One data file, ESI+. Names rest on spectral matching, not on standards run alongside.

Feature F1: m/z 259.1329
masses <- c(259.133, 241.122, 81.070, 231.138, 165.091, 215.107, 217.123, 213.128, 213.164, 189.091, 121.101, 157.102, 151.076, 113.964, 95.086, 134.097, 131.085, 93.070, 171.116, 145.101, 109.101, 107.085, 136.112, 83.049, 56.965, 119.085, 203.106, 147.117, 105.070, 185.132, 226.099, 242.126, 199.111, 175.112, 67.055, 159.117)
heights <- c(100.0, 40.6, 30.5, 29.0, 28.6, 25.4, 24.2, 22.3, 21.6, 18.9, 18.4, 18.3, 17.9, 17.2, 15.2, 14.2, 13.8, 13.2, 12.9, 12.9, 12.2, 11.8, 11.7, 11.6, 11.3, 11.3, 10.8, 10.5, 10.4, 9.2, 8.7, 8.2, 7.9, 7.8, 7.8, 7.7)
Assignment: Ion formula C16H19O3+; adduct and structure open. Retention time: 216 s.
Fragment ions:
  259.133 = precursor
  241.122 = C16H17O2+ (loss of H2O)
  231.138 = C15H19O2+ (loss of CO)
  226.099 = C15H14O2+•
  217.123 = C14H17O2+ (loss of C2H2O)
  215.107 = C14H15O2+ (loss of C2H4O)
  213.128 = C15H17O+ (loss of CH2O2)
  203.106 = C13H15O2+ (loss of C3H4O)
  199.111 = C14H15O+ (loss of C2H4O2)
  189.091 = C12H13O2+ (loss of C4H6O)
  185.132 = C14H17+ (loss of C2H2O3)
  175.112 = C12H15O+ (loss of C4H4O2)
  171.116 = C13H15+ (loss of C3H4O3)
  165.091 = C10H13O2+ (loss of C6H6O)
  159.117 = C12H15+
  157.102 = C12H13+
  151.076 = C9H11O2+
  147.117 = C11H15+
  145.101 = C11H13+
  131.085 = C10H11+
  119.085 = C9H11+
  109.101 = C8H13+
  107.085 = C8H11+
  105.070 = C8H9+
  95.086 = C7H11+
  93.070 = C7H9+
  83.049 = C5H7O+
  81.070 = C6H9+
  67.055 = C5H7+

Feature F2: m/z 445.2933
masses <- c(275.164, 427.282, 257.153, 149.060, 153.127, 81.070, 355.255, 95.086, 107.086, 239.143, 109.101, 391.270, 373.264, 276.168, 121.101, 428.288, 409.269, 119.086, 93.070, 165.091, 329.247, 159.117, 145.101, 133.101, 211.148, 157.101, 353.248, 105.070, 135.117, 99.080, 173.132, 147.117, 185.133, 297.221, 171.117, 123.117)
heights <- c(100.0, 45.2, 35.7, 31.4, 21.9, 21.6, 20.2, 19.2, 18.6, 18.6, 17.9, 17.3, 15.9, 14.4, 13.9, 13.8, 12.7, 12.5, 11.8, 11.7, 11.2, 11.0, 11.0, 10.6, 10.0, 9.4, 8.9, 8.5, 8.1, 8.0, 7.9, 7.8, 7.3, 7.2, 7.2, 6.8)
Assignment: Ion formula C27H41O5+; adduct and structure open. Retention time: 219 s.
Fragment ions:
  427.282 = C27H39O4+ (loss of H2O)
  353.248 = C24H33O2+ (loss of C3H8O3)
  329.247 = C22H33O2+
  297.221 = C21H29O+
  275.164 = C17H23O3+
  257.153 = C17H21O2+
  239.143 = C17H19O+
  211.148 = C16H19+
  185.133 = C14H17+
  173.132 = C13H17+
  171.117 = C13H15+
  165.091 = C10H13O2+
  159.117 = C12H15+
  157.101 = C12H13+
  153.127 = C10H17O+
  149.060 = C9H9O2+
  147.117 = C11H15+
  145.101 = C11H13+
  135.117 = C10H15+
  133.101 = C10H13+
  123.117 = C9H15+
  119.086 = C9H11+
  109.101 = C8H13+
  107.086 = C8H11+
  105.070 = C8H9+
  99.080 = C6H11O+
  95.086 = C7H11+
  93.070 = C7H9+
  81.070 = C6H9+

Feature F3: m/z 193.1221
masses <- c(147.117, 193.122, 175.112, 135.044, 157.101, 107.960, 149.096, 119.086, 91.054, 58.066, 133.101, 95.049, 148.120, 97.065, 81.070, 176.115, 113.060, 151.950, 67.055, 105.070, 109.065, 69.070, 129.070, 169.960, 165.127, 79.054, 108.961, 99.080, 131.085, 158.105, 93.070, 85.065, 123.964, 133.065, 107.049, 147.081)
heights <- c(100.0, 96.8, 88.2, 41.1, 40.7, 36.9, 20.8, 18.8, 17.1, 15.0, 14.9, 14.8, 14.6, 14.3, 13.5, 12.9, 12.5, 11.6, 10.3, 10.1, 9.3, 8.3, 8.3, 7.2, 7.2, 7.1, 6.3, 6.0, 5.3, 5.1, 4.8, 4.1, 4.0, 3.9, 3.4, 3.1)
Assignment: Ion formula C12H17O2+; adduct and structure open. Retention time: 219 s.
Fragment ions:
  193.122 = precursor
  175.112 = C12H15O+ (loss of H2O)
  165.127 = C11H17O+ (loss of CO)
  157.101 = C12H13+ (loss of 2 H2O)
  149.096 = C10H13O+ (loss of C2H4O)
  147.117 = C11H15+ (loss of CH2O2)
  135.044 = C8H7O2+ (loss of C4H10)
  133.101 = C10H13+ (loss of C2H4O2)
  131.085 = C10H11+ (loss of C2H6O2)
  129.070 = C10H9+ (loss of C2H8O2)
  119.086 = C9H11+ (loss of C3H6O2)
  113.060 = C6H9O2+ (loss of C6H8)
  109.065 = C7H9O+ (loss of C5H8O)
  105.070 = C8H9+ (loss of C4H8O2)
  99.080 = C6H11O+ (loss of C6H6O)
  97.065 = C6H9O+ (loss of C6H8O)
  95.049 = C6H7O+ (loss of C6H10O)
  93.070 = C7H9+
  91.054 = C7H7+
  85.065 = C5H9O+
  81.070 = C6H9+
  79.054 = C6H7+
  69.070 = C5H9+
  67.055 = C5H7+

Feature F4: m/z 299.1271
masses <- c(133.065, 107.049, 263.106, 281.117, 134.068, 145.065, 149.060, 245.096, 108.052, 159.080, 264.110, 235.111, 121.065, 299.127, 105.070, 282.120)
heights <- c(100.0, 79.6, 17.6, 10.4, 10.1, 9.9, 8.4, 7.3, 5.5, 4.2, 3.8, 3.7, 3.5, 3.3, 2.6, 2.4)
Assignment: [M+H]+, C18H18O4, O=C1OCC(Cc2cccc(O)c2)C1Cc1cccc(O)c1, Enterolactone [level 2]. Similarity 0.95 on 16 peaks. Retention time: 220 s.
Fragment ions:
  299.127 = precursor
  281.117 = C18H17O3+ (loss of H2O)
  263.106 = C18H15O2+ (loss of 2 H2O)
  245.096 = C18H13O+ (loss of 3 H2O)
  235.111 = C17H15O+ (loss of CH2O2 + H2O)
  159.080 = C11H11O+
  149.060 = C9H9O2+
  145.065 = C10H9O+
  133.065 = C9H9O+
  121.065 = C8H9O+
  107.049 = C7H7O+ from *Cc1cccc(O)c1
  105.070 = C8H9+

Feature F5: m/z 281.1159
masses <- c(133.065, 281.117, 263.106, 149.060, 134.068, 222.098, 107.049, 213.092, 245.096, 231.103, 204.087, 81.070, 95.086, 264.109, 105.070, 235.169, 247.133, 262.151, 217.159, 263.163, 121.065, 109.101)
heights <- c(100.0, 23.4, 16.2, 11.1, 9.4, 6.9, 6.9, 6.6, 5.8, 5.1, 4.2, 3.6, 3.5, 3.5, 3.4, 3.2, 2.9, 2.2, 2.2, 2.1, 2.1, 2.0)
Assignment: Ion formula C18H17O3+; adduct and structure open. Likely class: Furanoid lignans. Retention time: 220 s.
Fragment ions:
  281.117 = precursor
  263.106 = C18H15O2+ (loss of H2O)
  245.096 = C18H13O+ (loss of 2 H2O)
  231.103 = C14H15O3+ (loss of C4H2)
  213.092 = C14H13O2+ (loss of C4H4O)
  149.060 = C9H9O2+
  133.065 = C9H9O+
  107.049 = C7H7O+

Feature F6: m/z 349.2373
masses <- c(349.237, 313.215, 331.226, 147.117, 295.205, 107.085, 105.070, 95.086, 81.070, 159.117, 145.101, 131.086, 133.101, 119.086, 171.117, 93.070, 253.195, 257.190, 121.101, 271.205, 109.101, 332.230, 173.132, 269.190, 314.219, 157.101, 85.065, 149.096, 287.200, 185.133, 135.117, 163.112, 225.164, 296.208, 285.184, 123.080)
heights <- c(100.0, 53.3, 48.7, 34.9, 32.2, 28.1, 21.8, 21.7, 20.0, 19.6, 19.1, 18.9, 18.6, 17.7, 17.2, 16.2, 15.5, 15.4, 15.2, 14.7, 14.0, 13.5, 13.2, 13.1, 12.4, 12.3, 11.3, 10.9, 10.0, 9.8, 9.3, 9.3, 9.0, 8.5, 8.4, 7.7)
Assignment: Ion formula C21H33O4+; adduct and structure open. Retention time: 221 s.
Fragment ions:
  349.237 = precursor
  331.226 = C21H31O3+ (loss of H2O)
  313.215 = C21H29O2+ (loss of 2 H2O)
  295.205 = C21H27O+ (loss of 3 H2O)
  287.200 = C19H27O2+ (loss of C2H6O2)
  285.184 = C19H25O2+ (loss of C2H8O2)
  271.205 = C19H27O+ (loss of C2H6O3)
  269.190 = C19H25O+ (loss of C2H8O3)
  257.190 = C18H25O+ (loss of C3H8O3)
  253.195 = C19H25+ (loss of C2H8O4)
  185.133 = C14H17+
  173.132 = C13H17+
  171.117 = C13H15+
  163.112 = C11H15O+
  159.117 = C12H15+
  157.101 = C12H13+
  149.096 = C10H13O+
  147.117 = C11H15+
  145.101 = C11H13+
  135.117 = C10H15+
  133.101 = C10H13+
  131.086 = C10H11+
  123.080 = C8H11O+
  119.086 = C9H11+
  109.101 = C8H13+
  107.085 = C8H11+
  105.070 = C8H9+
  95.086 = C7H11+
  93.070 = C7H9+
  85.065 = C5H9O+
  81.070 = C6H9+

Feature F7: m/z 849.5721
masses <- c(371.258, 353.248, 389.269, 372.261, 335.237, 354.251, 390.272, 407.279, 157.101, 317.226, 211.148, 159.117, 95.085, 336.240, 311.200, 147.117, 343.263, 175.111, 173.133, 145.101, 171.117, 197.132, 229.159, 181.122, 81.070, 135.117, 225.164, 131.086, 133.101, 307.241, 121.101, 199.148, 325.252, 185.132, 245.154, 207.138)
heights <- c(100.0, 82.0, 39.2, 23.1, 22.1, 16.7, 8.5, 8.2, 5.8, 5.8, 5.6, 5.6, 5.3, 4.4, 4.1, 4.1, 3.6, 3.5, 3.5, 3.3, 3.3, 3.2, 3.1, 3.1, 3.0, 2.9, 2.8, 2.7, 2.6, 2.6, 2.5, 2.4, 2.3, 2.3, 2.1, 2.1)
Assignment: Ion formula C48H81O12+; adduct and structure open. Likely class: Steroids and steroid derivatives. Retention time: 221 s.
Fragment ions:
  407.279 = C24H39O5+
  389.269 = C24H37O4+
  371.258 = C24H35O3+
  353.248 = C24H33O2+
  335.237 = C24H31O+
  317.226 = C24H29+
  311.200 = C21H27O2+
  211.148 = C16H19+
  159.117 = C12H15+
  157.101 = C12H13+
  147.117 = C11H15+
  95.085 = C7H11+
Ranked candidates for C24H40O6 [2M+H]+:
  CC(CCC(=O)O)C1CCC2C3C(O)C(O)C4CC(O)CCC4(C)C3CC(O)C12C 0.30
  1beta-Hydroxycholic acid, CC(CCC(=O)O)C1CCC2C3C(O)CC4CC(O)CC(O)C4(C)C3CC(O)C12C 0.07
  2b-Hydroxycholate, CC(CCC(=O)O)C1CCC2C3C(O)CC4CC(O)C(O)CC4(C)C3CC(O)C12C 0.06
  CC(CCC(=O)O)C1CCC2C3C(O)CC4(O)CC(O)CCC4(C)C3CC(O)C12C 0.04
  something else 0.53

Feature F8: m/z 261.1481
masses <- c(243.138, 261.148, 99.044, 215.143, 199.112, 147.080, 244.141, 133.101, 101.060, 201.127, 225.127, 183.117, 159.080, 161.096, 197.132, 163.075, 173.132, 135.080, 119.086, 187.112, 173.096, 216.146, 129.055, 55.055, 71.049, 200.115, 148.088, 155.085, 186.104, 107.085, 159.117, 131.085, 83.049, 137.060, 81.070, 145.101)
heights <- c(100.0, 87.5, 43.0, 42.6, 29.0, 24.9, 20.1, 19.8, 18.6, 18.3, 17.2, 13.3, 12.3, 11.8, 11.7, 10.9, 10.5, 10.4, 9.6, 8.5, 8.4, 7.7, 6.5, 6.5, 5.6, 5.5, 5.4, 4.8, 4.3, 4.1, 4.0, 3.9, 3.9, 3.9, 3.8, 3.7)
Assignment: Ion formula C16H21O3+; adduct and structure open. Retention time: 221 s.
Fragment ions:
  261.148 = precursor
  243.138 = C16H19O2+ (loss of H2O)
  225.127 = C16H17O+ (loss of 2 H2O)
  215.143 = C15H19O+ (loss of CH2O2)
  201.127 = C14H17O+ (loss of C2H4O2)
  199.112 = C14H15O+ (loss of C2H6O2)
  197.132 = C15H17+ (loss of CH2O2 + H2O)
  187.112 = C13H15O+ (loss of C3H6O2)
  183.117 = C14H15+ (loss of C2H6O3)
  173.132 = C13H17+ (loss of C3H4O3)
  173.096 = C12H13O+ (loss of C4H8O2)
  163.075 = C10H11O2+ (loss of C6H10O)
  161.096 = C11H13O+
  159.117 = C12H15+
  159.080 = C11H11O+
  155.085 = C12H11+
  147.080 = C10H11O+
  135.080 = C9H11O+
  133.101 = C10H13+
  129.055 = C6H9O3+
  119.086 = C9H11+
  107.085 = C8H11+
  101.060 = C5H9O2+
  99.044 = C5H7O2+
  71.049 = C4H7O+
  55.055 = C4H7+

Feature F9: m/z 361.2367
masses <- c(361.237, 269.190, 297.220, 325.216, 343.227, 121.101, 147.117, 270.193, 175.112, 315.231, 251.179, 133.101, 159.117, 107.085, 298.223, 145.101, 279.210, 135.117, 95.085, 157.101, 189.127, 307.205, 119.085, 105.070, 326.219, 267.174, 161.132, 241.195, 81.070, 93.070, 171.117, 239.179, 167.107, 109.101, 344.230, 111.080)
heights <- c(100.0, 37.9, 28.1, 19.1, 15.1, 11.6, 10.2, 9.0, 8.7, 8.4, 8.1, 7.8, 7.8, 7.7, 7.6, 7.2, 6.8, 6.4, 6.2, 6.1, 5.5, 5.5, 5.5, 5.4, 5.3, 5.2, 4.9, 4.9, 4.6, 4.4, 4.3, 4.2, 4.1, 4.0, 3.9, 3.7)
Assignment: Ion formula C22H33O4+; adduct and structure open. Likely class: Steroids and steroid derivatives. Retention time: 222 s.
Fragment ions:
  361.237 = precursor
  343.227 = C22H31O3+ (loss of H2O)
  325.216 = C22H29O2+ (loss of 2 H2O)
  315.231 = C21H31O2+ (loss of CH2O2)
  307.205 = C22H27O+ (loss of 3 H2O)
  297.220 = C21H29O+ (loss of CH2O2 + H2O)
  279.210 = C21H27+ (loss of CH6O4)
  269.190 = C19H25O+ (loss of C3H8O3)
  267.174 = C19H23O+ (loss of C3H10O3)
  251.179 = C19H23+
  241.195 = C18H25+
  239.179 = C18H23+
  189.127 = C13H17O+
  175.112 = C12H15O+
  171.117 = C13H15+
  167.107 = C10H15O2+
  161.132 = C12H17+
  159.117 = C12H15+
  157.101 = C12H13+
  147.117 = C11H15+
  145.101 = C11H13+
  135.117 = C10H15+
  133.101 = C10H13+
  119.085 = C9H11+
  111.080 = C7H11O+
  109.101 = C8H13+
  107.085 = C8H11+
  105.070 = C8H9+
  95.085 = C7H11+
  93.070 = C7H9+
  81.070 = C6H9+

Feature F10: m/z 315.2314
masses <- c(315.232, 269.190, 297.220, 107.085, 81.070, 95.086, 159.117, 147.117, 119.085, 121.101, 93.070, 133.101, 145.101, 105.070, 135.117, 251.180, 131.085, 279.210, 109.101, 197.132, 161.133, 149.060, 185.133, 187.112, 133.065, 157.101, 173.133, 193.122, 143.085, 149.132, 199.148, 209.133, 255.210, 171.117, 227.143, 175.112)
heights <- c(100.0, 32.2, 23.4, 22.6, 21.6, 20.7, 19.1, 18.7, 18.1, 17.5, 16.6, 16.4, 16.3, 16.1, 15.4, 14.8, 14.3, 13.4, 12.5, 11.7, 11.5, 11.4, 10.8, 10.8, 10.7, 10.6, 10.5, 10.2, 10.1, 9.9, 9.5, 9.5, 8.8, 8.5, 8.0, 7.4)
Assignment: Ion formula C21H31O2+; adduct and structure open. Retention time: 222 s.
Fragment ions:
  315.232 = precursor
  297.220 = C21H29O+ (loss of H2O)
  279.210 = C21H27+ (loss of 2 H2O)
  269.190 = C19H25O+ (loss of C2H6O)
  255.210 = C19H27+ (loss of C2H4O2)
  251.180 = C19H23+ (loss of C2H8O2)
  227.143 = C16H19O+ (loss of C5H12O)
  199.148 = C15H19+
  197.132 = C15H17+
  193.122 = C12H17O2+
  187.112 = C13H15O+
  185.133 = C14H17+
  175.112 = C12H15O+
  173.133 = C13H17+
  171.117 = C13H15+
  161.133 = C12H17+
  159.117 = C12H15+
  157.101 = C12H13+
  149.132 = C11H17+
  149.060 = C9H9O2+
  147.117 = C11H15+
  145.101 = C11H13+
  143.085 = C11H11+
  135.117 = C10H15+
  133.101 = C10H13+
  133.065 = C9H9O+
  131.085 = C10H11+
  119.085 = C9H11+
  109.101 = C8H13+
  107.085 = C8H11+
  105.070 = C8H9+
  95.086 = C7H11+
  93.070 = C7H9+
  81.070 = C6H9+

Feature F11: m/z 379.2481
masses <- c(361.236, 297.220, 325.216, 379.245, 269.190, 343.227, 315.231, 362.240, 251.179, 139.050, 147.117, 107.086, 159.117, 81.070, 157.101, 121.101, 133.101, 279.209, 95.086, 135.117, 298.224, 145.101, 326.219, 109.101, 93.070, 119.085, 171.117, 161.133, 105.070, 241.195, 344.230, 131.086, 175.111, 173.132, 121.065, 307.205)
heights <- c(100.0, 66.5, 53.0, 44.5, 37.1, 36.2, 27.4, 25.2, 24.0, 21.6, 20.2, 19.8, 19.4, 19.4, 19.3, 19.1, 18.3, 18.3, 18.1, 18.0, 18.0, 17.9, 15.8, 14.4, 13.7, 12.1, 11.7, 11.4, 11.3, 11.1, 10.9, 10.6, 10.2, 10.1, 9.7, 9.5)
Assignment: C22H35O5+; most likely C22H34O5 as [M+H]+. No structure assigned. Retention time: 223 s.
Fragment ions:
  379.245 = precursor
  361.236 = C22H33O4+ (loss of H2O)
  343.227 = C22H31O3+ (loss of 2 H2O)
  325.216 = C22H29O2+ (loss of 3 H2O)
  315.231 = C21H31O2+ (loss of CH2O2 + H2O)
  307.205 = C22H27O+ (loss of H8O4)
  297.220 = C21H29O+ (loss of CH6O4)
  279.209 = C21H27+
  269.190 = C19H25O+
  251.179 = C19H23+
  241.195 = C18H25+
  175.111 = C12H15O+
  173.132 = C13H17+
  171.117 = C13H15+
  161.133 = C12H17+
  159.117 = C12H15+
  157.101 = C12H13+
  147.117 = C11H15+
  145.101 = C11H13+
  135.117 = C10H15+
  133.101 = C10H13+
  131.086 = C10H11+
  121.065 = C8H9O+
  119.085 = C9H11+
  109.101 = C8H13+
  107.086 = C8H11+
  105.070 = C8H9+
  95.086 = C7H11+
  93.070 = C7H9+
  81.070 = C6H9+
Ranked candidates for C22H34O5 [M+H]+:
  CC(C(=O)O)C1CCC2C3CC(=O)C4CC(O)C(O)CC4(C)C3CCC12C (in silico) 0.06
  CC(C(=O)O)C1CCC2C3C(=O)CC4CC(O)CCC4(C)C3C(O)CC12C 0.05
  CC(C(=O)O)C1CCC2C3C(O)C(=O)C4CC(O)CCC4(C)C3CCC12C (in silico) 0.03
  something else 0.86

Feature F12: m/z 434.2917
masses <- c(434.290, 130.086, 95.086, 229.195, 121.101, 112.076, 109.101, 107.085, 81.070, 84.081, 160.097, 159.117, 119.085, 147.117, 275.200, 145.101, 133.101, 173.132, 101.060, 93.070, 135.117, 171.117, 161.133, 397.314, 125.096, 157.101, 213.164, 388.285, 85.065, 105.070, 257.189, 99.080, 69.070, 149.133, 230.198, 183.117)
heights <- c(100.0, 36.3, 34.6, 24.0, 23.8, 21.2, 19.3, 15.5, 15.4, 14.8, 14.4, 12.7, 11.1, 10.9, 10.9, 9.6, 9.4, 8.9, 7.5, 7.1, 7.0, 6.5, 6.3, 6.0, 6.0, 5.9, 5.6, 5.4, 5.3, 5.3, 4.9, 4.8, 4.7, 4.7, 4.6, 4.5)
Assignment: Ion formula C25H40NO5+; adduct and structure open. Retention time: 224 s.
Fragment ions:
  434.290 = precursor
  388.285 = C24H38NO3+ (loss of CH2O2)
  275.200 = C18H27O2+
  257.189 = C18H25O+
  229.195 = C17H25+
  213.164 = C16H21+
  183.117 = C14H15+
  173.132 = C13H17+
  171.117 = C13H15+
  161.133 = C12H17+
  160.097 = C7H14NO3+
  159.117 = C12H15+
  157.101 = C12H13+
  149.133 = C11H17+
  147.117 = C11H15+
  145.101 = C11H13+
  135.117 = C10H15+
  133.101 = C10H13+
  130.086 = C6H12NO2+
  125.096 = C8H13O+
  119.085 = C9H11+
  112.076 = C6H10NO+
  109.101 = C8H13+
  107.085 = C8H11+
  105.070 = C8H9+
  101.060 = C5H9O2+
  99.080 = C6H11O+
  95.086 = C7H11+
  93.070 = C7H9+
  85.065 = C5H9O+
  84.081 = C5H10N+
  81.070 = C6H9+
  69.070 = C5H9+

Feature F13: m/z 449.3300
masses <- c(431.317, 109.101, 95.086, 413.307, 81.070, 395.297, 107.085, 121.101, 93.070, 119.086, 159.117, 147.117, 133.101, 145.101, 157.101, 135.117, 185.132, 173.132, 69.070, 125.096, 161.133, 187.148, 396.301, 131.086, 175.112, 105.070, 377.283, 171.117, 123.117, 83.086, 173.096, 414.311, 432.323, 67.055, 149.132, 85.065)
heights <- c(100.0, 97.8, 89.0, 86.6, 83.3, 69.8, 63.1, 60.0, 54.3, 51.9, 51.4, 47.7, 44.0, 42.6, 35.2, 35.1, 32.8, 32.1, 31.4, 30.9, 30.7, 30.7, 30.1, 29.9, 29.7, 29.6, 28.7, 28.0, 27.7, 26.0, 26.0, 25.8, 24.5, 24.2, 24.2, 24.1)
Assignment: Ion formula C27H45O5+; adduct and structure open. Likely class: Steroids and steroid derivatives. Retention time: 224 s.
Fragment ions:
  431.317 = C27H43O4+ (loss of H2O)
  413.307 = C27H41O3+ (loss of 2 H2O)
  395.297 = C27H39O2+ (loss of 3 H2O)
  377.283 = C27H37O+ (loss of H8O4)
  187.148 = C14H19+
  185.132 = C14H17+
  175.112 = C12H15O+
  173.132 = C13H17+
  173.096 = C12H13O+
  171.117 = C13H15+
  161.133 = C12H17+
  159.117 = C12H15+
  157.101 = C12H13+
  149.132 = C11H17+
  147.117 = C11H15+
  145.101 = C11H13+
  135.117 = C10H15+
  133.101 = C10H13+
  131.086 = C10H11+
  125.096 = C8H13O+
  123.117 = C9H15+
  119.086 = C9H11+
  109.101 = C8H13+
  107.085 = C8H11+
  105.070 = C8H9+
  95.086 = C7H11+
  93.070 = C7H9+
  85.065 = C5H9O+
  83.086 = C6H11+
  81.070 = C6H9+
  69.070 = C5H9+
  67.055 = C5H7+

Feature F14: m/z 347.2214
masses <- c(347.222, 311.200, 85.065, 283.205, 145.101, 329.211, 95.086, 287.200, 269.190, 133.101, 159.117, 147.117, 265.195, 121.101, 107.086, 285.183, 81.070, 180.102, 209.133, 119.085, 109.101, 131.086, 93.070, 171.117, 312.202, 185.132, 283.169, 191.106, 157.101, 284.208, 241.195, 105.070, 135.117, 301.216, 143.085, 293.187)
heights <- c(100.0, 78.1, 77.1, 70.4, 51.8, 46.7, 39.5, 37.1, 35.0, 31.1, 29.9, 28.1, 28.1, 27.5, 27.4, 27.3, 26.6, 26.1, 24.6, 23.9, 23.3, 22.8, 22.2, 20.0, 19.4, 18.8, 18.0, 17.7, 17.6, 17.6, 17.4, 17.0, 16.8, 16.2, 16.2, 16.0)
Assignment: C21H31O4+; most likely C21H30O4 as [M+H]+. No structure assigned. Retention time: 225 s.
Fragment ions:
  347.222 = precursor
  329.211 = C21H29O3+ (loss of H2O)
  311.200 = C21H27O2+ (loss of 2 H2O)
  301.216 = C20H29O2+ (loss of CH2O2)
  287.200 = C19H27O2+ (loss of C2H4O2)
  285.183 = C19H25O2+ (loss of C2H6O2)
  283.205 = C20H27O+ (loss of CH2O2 + H2O)
  283.169 = C19H23O2+ (loss of C2H8O2)
  269.190 = C19H25O+ (loss of C2H6O3)
  265.195 = C20H25+ (loss of CH6O4)
  241.195 = C18H25+
  191.106 = C12H15O2+
  185.132 = C14H17+
  171.117 = C13H15+
  159.117 = C12H15+
  157.101 = C12H13+
  147.117 = C11H15+
  145.101 = C11H13+
  143.085 = C11H11+
  135.117 = C10H15+
  133.101 = C10H13+
  131.086 = C10H11+
  119.085 = C9H11+
  109.101 = C8H13+
  107.086 = C8H11+
  105.070 = C8H9+
  95.086 = C7H11+
  93.070 = C7H9+
  85.065 = C5H9O+
  81.070 = C6H9+

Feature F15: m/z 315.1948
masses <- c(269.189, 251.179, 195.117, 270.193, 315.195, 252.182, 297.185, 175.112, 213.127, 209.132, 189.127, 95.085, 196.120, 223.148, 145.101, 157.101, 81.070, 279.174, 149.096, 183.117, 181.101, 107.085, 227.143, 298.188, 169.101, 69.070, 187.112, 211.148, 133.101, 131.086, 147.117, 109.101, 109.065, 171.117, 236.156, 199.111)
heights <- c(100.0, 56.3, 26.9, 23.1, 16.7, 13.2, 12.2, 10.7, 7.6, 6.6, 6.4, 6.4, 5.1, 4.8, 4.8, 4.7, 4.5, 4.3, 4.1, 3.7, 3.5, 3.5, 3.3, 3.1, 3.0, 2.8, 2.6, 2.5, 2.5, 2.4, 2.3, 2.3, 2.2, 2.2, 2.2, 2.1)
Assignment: Ion formula C20H27O3+; adduct and structure open. Likely class: Prenol lipids. Retention time: 226 s.
Fragment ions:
  315.195 = precursor
  297.185 = C20H25O2+ (loss of H2O)
  279.174 = C20H23O+ (loss of 2 H2O)
  269.189 = C19H25O+ (loss of CH2O2)
  251.179 = C19H23+ (loss of CH2O2 + H2O)
  223.148 = C17H19+ (loss of C3H8O3)
  213.127 = C15H17O+
  209.132 = C16H17+
  195.117 = C15H15+
  189.127 = C13H17O+
  175.112 = C12H15O+
  157.101 = C12H13+
  149.096 = C10H13O+
  145.101 = C11H13+
  95.085 = C7H11+
  81.070 = C6H9+

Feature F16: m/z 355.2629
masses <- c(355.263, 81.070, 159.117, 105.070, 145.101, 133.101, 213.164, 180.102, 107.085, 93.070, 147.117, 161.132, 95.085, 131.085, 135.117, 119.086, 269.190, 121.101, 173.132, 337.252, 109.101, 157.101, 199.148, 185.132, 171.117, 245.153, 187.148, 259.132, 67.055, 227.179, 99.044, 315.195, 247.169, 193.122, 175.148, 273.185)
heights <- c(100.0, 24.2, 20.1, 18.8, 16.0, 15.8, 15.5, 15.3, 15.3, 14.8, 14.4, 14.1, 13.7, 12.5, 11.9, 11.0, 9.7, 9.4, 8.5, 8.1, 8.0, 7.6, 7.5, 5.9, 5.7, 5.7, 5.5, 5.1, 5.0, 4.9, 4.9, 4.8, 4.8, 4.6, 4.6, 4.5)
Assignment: Ion formula C24H35O2+; adduct and structure open. Likely class: Steroids and steroid derivatives. Retention time: 227 s.
Fragment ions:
  355.263 = precursor
  337.252 = C24H33O+ (loss of H2O)
  273.185 = C18H25O2+ (loss of C6H10)
  269.190 = C19H25O+ (loss of C5H10O)
  247.169 = C16H23O2+
  245.153 = C16H21O2+
  227.179 = C17H23+
  213.164 = C16H21+
  199.148 = C15H19+
  193.122 = C12H17O2+
  187.148 = C14H19+
  185.132 = C14H17+
  175.148 = C13H19+
  173.132 = C13H17+
  171.117 = C13H15+
  161.132 = C12H17+
  159.117 = C12H15+
  157.101 = C12H13+
  147.117 = C11H15+
  145.101 = C11H13+
  135.117 = C10H15+
  133.101 = C10H13+
  131.085 = C10H11+
  119.086 = C9H11+
  109.101 = C8H13+
  107.085 = C8H11+
  105.070 = C8H9+
  99.044 = C5H7O2+
  95.085 = C7H11+
  93.070 = C7H9+
  81.070 = C6H9+
  67.055 = C5H7+

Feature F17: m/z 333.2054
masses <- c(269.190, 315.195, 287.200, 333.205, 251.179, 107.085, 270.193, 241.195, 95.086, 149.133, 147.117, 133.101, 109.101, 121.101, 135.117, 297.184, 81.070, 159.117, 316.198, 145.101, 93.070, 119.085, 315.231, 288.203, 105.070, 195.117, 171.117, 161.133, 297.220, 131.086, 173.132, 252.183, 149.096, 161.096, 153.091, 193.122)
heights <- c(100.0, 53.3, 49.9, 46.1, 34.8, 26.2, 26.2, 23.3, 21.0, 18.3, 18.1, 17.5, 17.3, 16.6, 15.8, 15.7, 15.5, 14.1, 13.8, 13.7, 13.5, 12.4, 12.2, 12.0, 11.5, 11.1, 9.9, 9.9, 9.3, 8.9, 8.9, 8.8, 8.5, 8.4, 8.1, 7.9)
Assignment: Ion formula C20H29O4+; adduct and structure open. Retention time: 227 s.
Fragment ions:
  333.205 = precursor
  315.195 = C20H27O3+ (loss of H2O)
  297.184 = C20H25O2+ (loss of 2 H2O)
  287.200 = C19H27O2+ (loss of CH2O2)
  269.190 = C19H25O+ (loss of CH2O2 + H2O)
  251.179 = C19H23+ (loss of CH6O4)
  241.195 = C18H25+ (loss of C2H4O4)
  193.122 = C12H17O2+
  173.132 = C13H17+
  171.117 = C13H15+
  161.133 = C12H17+
  161.096 = C11H13O+
  159.117 = C12H15+
  153.091 = C9H13O2+
  149.133 = C11H17+
  149.096 = C10H13O+
  147.117 = C11H15+
  145.101 = C11H13+
  135.117 = C10H15+
  133.101 = C10H13+
  131.086 = C10H11+
  119.085 = C9H11+
  109.101 = C8H13+
  107.085 = C8H11+
  105.070 = C8H9+
  95.086 = C7H11+
  93.070 = C7H9+
  81.070 = C6H9+

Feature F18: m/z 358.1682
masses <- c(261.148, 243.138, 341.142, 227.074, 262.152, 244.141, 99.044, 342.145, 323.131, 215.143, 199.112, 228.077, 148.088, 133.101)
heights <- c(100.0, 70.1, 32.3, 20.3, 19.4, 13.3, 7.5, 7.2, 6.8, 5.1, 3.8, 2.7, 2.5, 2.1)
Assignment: C17H28NO5S+; most likely C17H24O5S as [M+NH4]+. No structure assigned. Retention time: 228 s.
Fragment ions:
  341.142 = C17H25O5S+ (loss of NH3)
  323.131 = C17H23O4S+ (loss of H2O + NH3)
  261.148 = C16H21O3+ (loss of CH7NO2S)
  243.138 = C16H19O2+
  227.074 = C11H15O3S+
  215.143 = C15H19O+
  99.044 = C5H7O2+

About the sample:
Organism: Rattus norvegicus
Acquired on: Q Exactive
Run details: material: feces
Data set: ONR RatStudy
